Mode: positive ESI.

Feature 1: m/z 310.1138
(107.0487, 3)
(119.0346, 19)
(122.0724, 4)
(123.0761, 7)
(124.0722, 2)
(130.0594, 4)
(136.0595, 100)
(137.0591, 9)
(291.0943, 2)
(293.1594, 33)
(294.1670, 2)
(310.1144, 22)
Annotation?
Likely formula C12H15N5O5 ([M+H]+, ion C12H16N5O5+). Class: Purine nucleosides. Retention time: 3.8 min.
Assigned peaks: 310.1144 C12H16N5O5+ precursor | 137.0591 C8H9O2+ (C4H7N5O3 lost) | 123.0761 C3H11N2O3+ (C9H5N3O2 lost)
Chance of each structure for C12H15N5O5 [M+H]+: 0.12 CC(=O)OCC1OC(n2cnc3c(N)ncnc32)C(O)C1O | 0.04 CCOC(=O)C1OC(n2cnc3c(N)ncnc32)C(O)C1O | 0.84 none of these

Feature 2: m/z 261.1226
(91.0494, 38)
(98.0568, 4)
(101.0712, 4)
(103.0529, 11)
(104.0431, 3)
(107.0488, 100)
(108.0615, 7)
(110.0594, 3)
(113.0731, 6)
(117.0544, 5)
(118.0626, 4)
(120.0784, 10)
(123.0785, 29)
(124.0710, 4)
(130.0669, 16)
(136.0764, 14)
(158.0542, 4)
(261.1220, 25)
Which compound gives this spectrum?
Likely formula C14H16N2O3 ([M+H]+, ion C14H17N2O3+). Retention time: 5.3 min.
Assigned peaks: 261.1220 C14H17N2O3+ precursor | 136.0764 C8H10NO+ (C6H7NO2 lost) | 123.0785 C8H11O+ (C6H6N2O2 lost) | 117.0544 C5H9O3+ (C9H8N2 lost) | 107.0488 C7H7O+ (C7H10N2O2 lost) | 103.0529 C8H7+ (C6H10N2O3 lost) | 91.0494 C2H7N2O2+ (C12H10O lost)
Chance of each structure for C14H16N2O3 [M+H]+: 0.18 cyclo(tyrosyl-prolyl), O=C1NC(Cc2ccc(O)cc2)C(=O)N2CCCC12 | 0.82 none of these

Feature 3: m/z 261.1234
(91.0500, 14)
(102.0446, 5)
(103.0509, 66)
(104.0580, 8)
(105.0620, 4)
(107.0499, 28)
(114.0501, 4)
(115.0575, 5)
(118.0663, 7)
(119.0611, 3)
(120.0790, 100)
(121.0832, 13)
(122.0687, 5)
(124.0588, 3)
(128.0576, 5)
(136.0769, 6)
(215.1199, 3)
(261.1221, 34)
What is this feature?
Composition C14H17N2O3+; not identified further. Class: Carboxylic acids and derivatives. Retention time: 6.7 min.
Assigned peaks: 261.1221 C14H17N2O3+ precursor | 136.0769 C8H10NO+ (C6H7NO2 lost) | 120.0790 C8H10N+ (C6H7NO3 lost) | 118.0663 C8H8N+ (C6H9NO3 lost) | 107.0499 C7H7O+ (C7H10N2O2 lost) | 103.0509 C3H7N2O2+ (C11H10O lost) | 91.0500 C2H7N2O2+ (C12H10O lost)

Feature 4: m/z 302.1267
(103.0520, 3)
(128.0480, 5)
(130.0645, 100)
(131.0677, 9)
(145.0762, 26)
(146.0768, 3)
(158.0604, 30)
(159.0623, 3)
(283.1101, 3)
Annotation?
Composition C19H16N3O+; not identified further. Class: Quinolines and derivatives. Retention time: 7.6 min.
Assigned peaks: 158.0604 C10H8NO+ (C9H8N2 lost) | 145.0762 C9H9N2+ (C10H7NO lost) | 130.0645 C9H8N+ (C10H8N2O lost) | 128.0480 C9H6N+ (C10H10N2O lost)

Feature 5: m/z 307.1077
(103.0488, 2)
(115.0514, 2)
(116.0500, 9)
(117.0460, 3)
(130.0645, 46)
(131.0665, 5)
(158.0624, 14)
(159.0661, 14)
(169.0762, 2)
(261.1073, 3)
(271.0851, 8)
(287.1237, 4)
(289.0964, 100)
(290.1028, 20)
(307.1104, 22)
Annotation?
Likely formula C18H14N2O3 ([M+H]+, ion C18H15N2O3+). Retention time: 7.7 min.
Assigned peaks: 289.0964 C18H13N2O2+ (H2O lost) | 271.0851 C18H11N2O+ (2 H2O lost) | 130.0645 C9H8N+ (C9H7NO3 lost) | 116.0500 C8H6N+ (C10H9NO3 lost)

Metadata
Sample origin: Bacteria (unidentified marine isolate)
Instrument: micrOTOF-Q II
Method: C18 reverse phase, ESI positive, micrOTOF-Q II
Medium: A1 liquid medium
Insecticidal activity class: C
Extract: ethyl acetate
Material: bacterial culture extract
Project: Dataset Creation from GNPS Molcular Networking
Keywords: Marine, Bacteria
Repository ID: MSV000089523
